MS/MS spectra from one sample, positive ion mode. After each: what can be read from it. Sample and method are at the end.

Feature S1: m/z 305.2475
95.0856 5 C7H11+
107.0492 8 C7H7O+
109.1012 10 C8H13+
133.0648 6 C9H9O+
135.0804 53 C9H11O+
147.0804 19 C10H11O+
149.0959 10 C10H13O+
151.0753 52 C9H11O2+
161.0959 9 C11H13O+
165.0909 40 C10H13O2+
175.1116 69 C12H15O+
189.1272 6 C13H17O+
203.1427 12 C14H19O+
305.2471 100 C20H33O2+ (precursor)
-> Ion formula C20H33O2+; adduct and structure open. Observed at 27.7 min.

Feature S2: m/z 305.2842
95.0857 5 C7H11+
97.1013 12 C7H13+
109.1013 7 C8H13+
111.1171 12 C8H15+
121.1013 5 C9H13+
123.1169 6 C9H15+
125.1325 5 C9H17+
135.1169 6 C10H15+
137.0962 7 C9H13O+
163.1482 4 C12H19+
179.1432 6 C12H19O+
221.1899 4 C15H25O+ (C6H12 lost)
287.2734 11 C21H35+ (H2O lost)
305.2839 100 C21H37O+ (precursor)
-> Ion formula C21H37O+; adduct and structure open. Observed at 29.1 min.

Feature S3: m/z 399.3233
175.1115 10 C12H15O+
183.1741 10 C12H23O+
193.1947 3
313.2522 4 C22H33O+ (C5H10O lost)
315.2681 3 C22H35O+ (C5H8O lost)
353.3205 6 C26H41+ (CH2O2 lost)
363.3044 4 C27H39+ (2 H2O lost)
381.3152 87 C27H41O+ (H2O lost)
399.3257 100 C27H43O2+ (precursor)
-> Best ion formula, uncertain: C27H43O2+. Observed at 29.5 min.

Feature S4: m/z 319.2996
95.0857 17 C7H11+
97.1013 2 C7H13+
109.1013 16 C8H13+
121.1013 4 C9H13+
123.1170 12 C9H15+
135.1170 4 C10H15+
137.1326 7 C10H17+
149.1325 3 C11H17+
151.1483 4 C11H19+
165.1638 3 C12H21+
249.2209 2
263.2366 2 C18H31O+ (C4H8 lost)
301.2892 13 C22H37+ (H2O lost)
319.2998 100 C22H39O+ (precursor)
-> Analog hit: FA 18:2 | [M+H-H2O]+ | delta +56.0626 | +C4H8. That gives C22H39O+. Probably C4H8 more (longer chain); the site is not known. The link is tentative. Observed at 33.5 min.

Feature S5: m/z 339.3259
95.0856 64 C7H11+
97.1012 35 C7H13+
107.0857 9 C8H11+
109.1012 54 C8H13+
111.1170 23 C8H15+
121.1012 24 C9H13+
123.1168 33 C9H15+
135.1168 24 C10H15+
137.1323 16 C10H17+
149.1325 15 C11H17+
163.1481 10 C12H19+
303.3048 21 C22H39+ (2 H2O lost)
321.3155 17 C22H41O+ (H2O lost)
339.3229 100 C22H43O2+ (precursor)
-> Likely formula C22H42O2 ([M+H]+, ion C22H43O2+). Observed at 33.7 min.

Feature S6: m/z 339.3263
93.0700 19 C7H9+
95.0857 100 C7H11+
97.1013 53 C7H13+
107.0855 17 C8H11+
109.1013 75 C8H13+
111.1168 27 C8H15+
121.1012 39 C9H13+
123.1169 42 C9H15+
135.1169 37 C10H15+
137.1324 16 C10H17+
149.1325 22 C11H17+
163.1484 12 C12H19+
303.3051 11 C22H39+ (2 H2O lost)
321.3115 15
-> Ion formula C22H43O2+; adduct and structure open. Observed at 34.9 min.

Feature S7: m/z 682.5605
252.2685 11 C17H34N+
264.2685 100 C18H34N+
282.2791 11 C18H36NO+
502.4980 3
504.5136 5 C34H66NO+
520.5082 4
-> Likely formula C40H77NO8 ([M+H-H2O]+, ion C40H76NO7+). Likely class: Sphingolipids. Observed at 42.9 min.

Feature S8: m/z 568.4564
102.0914 10 C5H12NO+
123.1169 29 C9H15+
311.2945 25 C20H39O2+
368.3521 100 C23H46NO2+
394.3678 6 C25H48NO2+
568.4544 5 C33H62NO6+ (precursor)
-> Likely formula C33H61NO6 ([M+H]+, ion C33H62NO6+). Likely class: Fatty Acyls. Observed at 44.4 min.
Structure candidates for C33H61NO6 [M+H]+, most likely first: CCCCCCCCCCCCCCCCCC(=O)OCCN1C(C)(C)CC(OC(=O)CCC(=O)O)CC1(C)C (in silico) 0.22; not listed 0.78

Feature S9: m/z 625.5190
91.0543 45 C7H7+
93.0700 67 C7H9+
95.0856 100 C7H11+
97.1013 28 C7H13+
105.0700 35 C8H9+
107.0856 47 C8H11+
109.1012 64 C8H13+
119.0856 38 C9H11+
121.1012 67 C9H13+
131.0855 28 C10H11+
133.1012 34 C10H13+
135.1168 42 C10H15+
339.2892 63 C21H39O3+
625.5174 99 C41H69O4+ (precursor)
-> Likely formula C41H70O5 ([M+H-H2O]+, ion C41H69O4+). Likely class: Glycerolipids. Observed at 47.3 min.

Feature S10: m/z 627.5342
91.0544 12 C7H7+
93.0699 46 C7H9+
95.0856 61 C7H11+
97.1013 25 C7H13+
105.0699 11 C8H9+
107.0856 34 C8H11+
109.1012 37 C8H13+
121.1012 44 C9H13+
123.1168 13 C9H15+
135.1168 34 C10H15+
149.1324 14 C11H17+
177.1637 24 C13H21+
265.2524 18 C18H33O+
627.5345 100 C41H71O4+ (precursor)
-> Likely formula C41H72O5 ([M+H-H2O]+, ion C41H71O4+). Likely class: Glycerolipids. Observed at 49.4 min.

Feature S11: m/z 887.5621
103.0393 7 C4H7O3+
106.9064 7
184.0734 9
184.8845 5
227.2002 22 C14H27O2+
345.2796 18 C23H37O2+
365.3536 5
472.4619 5
499.0294 6
571.5097 15 C38H67O3+
627.5343 100 C41H71O4+
722.1390 7
748.4490 6
842.6824 5
-> Likely formula C47H83O13P ([M+H]+, ion C47H84O13P+). Likely class: Glycerophospholipids. Observed at 49.5 min.

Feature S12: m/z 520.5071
93.0701 15 C7H9+
95.0857 18 C7H11+
97.1013 17 C7H13+
107.0857 11 C8H11+
109.1013 11 C8H13+
111.1169 6 C8H15+
121.1013 24 C9H13+
135.1170 13 C10H15+
149.1320 5 C11H17+
184.0736 8
256.2637 10 C16H34NO+
264.2688 40 C18H34N+
280.2636 77 C18H34NO+
502.4986 100 C34H64NO+ (H2O lost)
-> Ion formula C34H66NO2+; adduct and structure open. Likely class: Sphingolipids. Observed at 52.5 min.

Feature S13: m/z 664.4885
95.0856 15 C7H11+
97.1012 4 C7H13+
109.1012 10 C8H13+
123.1169 7 C9H15+
137.1327 4
184.0732 10 C5H15NO4P+
211.2056 10 C14H27O+
239.2368 8 C16H31O+
282.2792 4
285.2426 4 C17H33O3+
313.2735 4 C19H37O3+
496.2708 7
523.4714 100 C33H63O4+
552.3326 5
-> Ion formula C35H71NO8P+; adduct and structure open. Likely class: Glycerophospholipids. Observed at 53.0 min.

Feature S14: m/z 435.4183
95.0856 74 C7H11+
97.1012 49 C7H13+
109.1012 95 C8H13+
111.1169 43 C8H15+
113.0598 32 C6H9O2+
123.1169 88 C9H15+
137.1324 100 C10H17+
141.0910 25 C8H13O2+
151.1481 46 C11H19+
165.1638 32 C12H21+
179.1793 30 C13H23+
183.1378 65 C11H19O2+
417.4089 37 C29H53O+ (H2O lost)
435.4189 27 C29H55O2+ (precursor)
-> Ion formula C29H55O2+; adduct and structure open. Observed at 53.1 min.

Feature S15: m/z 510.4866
106.9061 13
156.0450 11
176.1420 11 C12H18N+
183.0854 11
184.0732 100
264.2676 54 C18H34N+
282.2775 21 C18H36NO+
315.7278 12
473.8019 10
-> Fragments are those of a ceramide. Mass fits Cer 18:1;O2/14:0, C32H63NO3, as [M+H]+. Observed at 53.3 min.

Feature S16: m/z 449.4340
95.0857 59 C7H11+
97.1013 32 C7H13+
109.1013 94 C8H13+
113.0598 100 C6H9O2+
123.0805 32 C8H11O+
123.1169 93 C9H15+
127.0753 32 C7H11O2+
137.0961 40 C9H13O+
137.1325 78 C10H17+
151.1481 61 C11H19+
155.1067 42 C9H15O2+
165.1635 31 C12H21+
179.1429 30 C12H19O+
449.4363 35 C30H57O2+ (precursor)
-> Formula only (level 4): ion C30H57O2+; adduct uncertain. Observed at 54.7 min.

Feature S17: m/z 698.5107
95.0856 10 C7H11+
109.1013 7 C8H13+
119.0856 4
121.1012 4 C9H13+
123.1169 3
133.1012 4 C10H13+
135.1169 3
217.1950 4
292.3001 10 C20H38N+
309.2424 100 C19H33O3+
311.2579 12 C19H35O3+
335.2581 6 C21H35O3+
337.2737 5 C21H37O3+
390.2768 15 C20H41NO4P+
-> Ion formula C39H73NO7P+; adduct and structure open. Likely class: Glycerophospholipids. Observed at 54.8 min.

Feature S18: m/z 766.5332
95.0856 6 C7H11+
109.1012 4
119.0856 3
121.1012 4
184.0732 100 C5H15NO4P+
339.2894 15 C21H39O3+
625.5187 20 C41H69O4+
-> Ion formula C43H77NO8P+; adduct and structure open. Likely class: Glycerophospholipids. Observed at 54.8 min.

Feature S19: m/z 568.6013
264.2684 1 C18H34N+
265.2716 2
296.3311 26 C20H42N+
297.3345 3
298.3109 2 C19H40NO+
300.3260 3 C19H42NO+
301.2931 1
310.3103 2 C20H40NO+
311.3139 3
312.3261 23 C20H42NO+
532.5804 2 C37H74N+ (2 H2O lost)
549.5834 2
550.5917 19 C37H76NO+ (H2O lost)
568.6019 100 C37H78NO2+ (precursor)
-> Likely formula C37H77NO2 ([M+H]+, ion C37H78NO2+). Observed at 57.9 min.
Structure candidates for C37H77NO2 [M+H]+, most likely first: 1-[2-hydroxyoctadecyl(methyl)amino]octadecan-2-ol, CCCCCCCCCCCCCCCCC(O)CN(C)CC(O)CCCCCCCCCCCCCCCC 0.41; CCCCCCCCCCCCCCCCCC[N+](C)([O-])CC(O)CCCCCCCCCCCCCCCC (in silico) 0.06; not listed 0.53

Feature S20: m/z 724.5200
120.9662 21
121.1012 3
145.9978 7 C2H6NNaO3P+
164.0083 62 C2H8NNaO4P+
184.0733 19
185.0770 7
186.0778 6
279.2681 15
386.2431 5
441.2375 14 C21H39NaO6P+
561.5242 23
583.5063 17 C37H68NaO3+
681.4831 100 C37H71NaO7P+ (C2H5N lost)
724.5254 31 C39H76NNaO7P+ (precursor)
-> Ion formula C39H76NNaO7P+; adduct and structure open. Likely class: Glycerophospholipids. Observed at 58.4 min.

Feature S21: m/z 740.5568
93.0700 5 C7H9+
95.0857 9 C7H11+
107.0856 5 C8H11+
109.1013 6 C8H13+
121.1012 5 C9H13+
135.1168 4 C10H15+
266.2844 13 C18H36N+
363.2898 5 C23H39O3+
364.2611 19
377.3051 100 C24H41O3+
391.3210 7 C25H43O3+
-> Ion formula C42H79NO7P+; adduct and structure open. Likely class: Glycerophospholipids. Observed at 58.7 min.

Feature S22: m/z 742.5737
95.0856 15 C7H11+
97.1013 9 C7H13+
109.1012 11 C8H13+
121.1011 8 C9H13+
184.0731 36 C5H15NO4P+
266.2841 10 C18H36N+
339.2894 32 C21H39O3+
351.2900 9 C22H39O3+
353.3048 48 C22H41O3+
364.2609 16
365.3047 57 C23H41O3+
378.2772 9
379.3206 100 C24H43O3+
393.3360 8 C25H45O3+
-> Ion formula C42H81NO7P+; adduct and structure open. Observed at 60.5 min.

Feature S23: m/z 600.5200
95.0856 11 C7H11+
109.1012 14 C8H13+
123.1169 3
127.1117 11 C8H15O+
183.1742 18 C12H23O+
236.2370 10 C16H30N+
262.2528 4 C18H32N+
264.2685 16 C18H34N+
383.3158 100 C23H43O4+
411.3467 12 C25H47O4+
439.3778 47 C27H51O4+
-> [M+NH4]+ of TG 32:0, C35H66O6 (rule-based lipid annotation). Only the total of carbons and double bonds is known. Observed at 60.5 min.

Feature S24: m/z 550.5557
95.0856 7 C7H11+
97.1013 3 C7H13+
109.1013 5 C8H13+
123.1169 2
266.2842 16 C18H36N+
284.2948 59 C18H38NO+
532.5448 10 C36H70NO+ (H2O lost)
550.5553 100 C36H72NO2+ (precursor)
-> Ion formula C36H72NO2+; adduct and structure open. Likely class: Sphingolipids. Observed at 60.6 min.

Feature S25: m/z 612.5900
264.2686 55 C18H34N+
265.2527 18 C18H33O+
282.2792 76 C18H36NO+
296.3312 8 C20H42N+
300.2897 79 C18H38NO2+
310.3107 13 C20H40NO+
312.3262 26 C20H42NO+
318.3003 32 C18H40NO3+
324.3625 9 C22H46N+
328.3210 13 C20H42NO2+
552.5705 8 C36H74NO2+ (C2H4O2 lost)
566.5873 9 C37H76NO2+ (CH2O2 lost)
576.5701 25 C38H74NO2+ (2 H2O lost)
594.5800 100 C38H76NO3+ (H2O lost)
-> Likely formula C38H77NO4 ([M+H]+, ion C38H78NO4+). Likely class: Sphingolipids. Observed at 60.8 min.

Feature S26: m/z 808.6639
252.2686 20 C17H34N+
264.2687 100 C18H34N+
282.2794 10 C18H36NO+
616.6024 4
628.6031 12 C42H78NO2+
630.6182 7 C42H80NO2+
-> [M+H]+ of HexCer 18:1;O2/24:2, C48H89NO8 (rule-based lipid annotation). Observed at 61.2 min.

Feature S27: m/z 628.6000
252.2686 12 C17H34N+
262.2532 18 C18H32N+
264.2687 100 C18H34N+
280.2638 4
282.2794 21 C18H36NO+
-> Cer 18:1;O2/24:2, C42H79NO3, [M+H-H2O]+; ceramide by its class-specific fragments. Observed at 62.7 min.

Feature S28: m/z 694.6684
95.0857 4 C7H11+
97.1013 3
264.2686 18 C18H34N+
265.2526 7 C18H33O+
282.2792 28 C18H36NO+
292.3000 20 C20H38N+
293.2835 7 C20H37O+
300.2896 28 C18H38NO2+
310.3105 33 C20H40NO+
318.3004 11 C18H40NO3+
328.3209 30 C20H42NO2+
346.3316 12 C20H44NO3+
658.6490 20 C44H84NO2+ (2 H2O lost)
676.6600 100 C44H86NO3+ (H2O lost)
-> Likely formula C44H87NO4 ([M+H]+, ion C44H88NO4+). Likely class: Sphingolipids. Observed at 62.9 min.

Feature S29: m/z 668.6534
95.0856 15 C7H11+
252.2684 11 C17H34N+
264.2686 71 C18H34N+
265.2525 25 C18H33O+
282.2792 100 C18H36NO+
292.3000 14 C20H38N+
300.2896 81 C18H38NO2+
310.3102 17 C20H40NO+
318.3004 20 C18H40NO3+
328.3210 15 C20H42NO2+
368.3889 31 C24H50NO+
556.3994 17
632.6326 24 C42H82NO2+ (2 H2O lost)
650.6438 43 C42H84NO3+ (H2O lost)
-> Likely formula C42H85NO4 ([M+H]+, ion C42H86NO4+). Likely class: Sphingolipids. Observed at 62.9 min.

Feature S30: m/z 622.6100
95.0857 4 C7H11+
109.1013 3
266.2845 25 C18H36N+
284.2950 47 C18H38NO+
302.3057 8 C18H40NO2+
338.3419 4
586.5920 9 C40H76NO+ (2 H2O lost)
604.6022 100 C40H78NO2+ (H2O lost)
-> Likely formula C40H79NO3 ([M+H]+, ion C40H80NO3+). Likely class: Sphingolipids. Observed at 63.0 min.

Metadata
Organism: Homo sapiens
Instrument: LTQ Orbitrap Velos
Method: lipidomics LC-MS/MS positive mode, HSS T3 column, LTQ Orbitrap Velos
Treatment: icMERS-CoV infection
Material: primary human airway epithelial cells
Time: 0 h
Study: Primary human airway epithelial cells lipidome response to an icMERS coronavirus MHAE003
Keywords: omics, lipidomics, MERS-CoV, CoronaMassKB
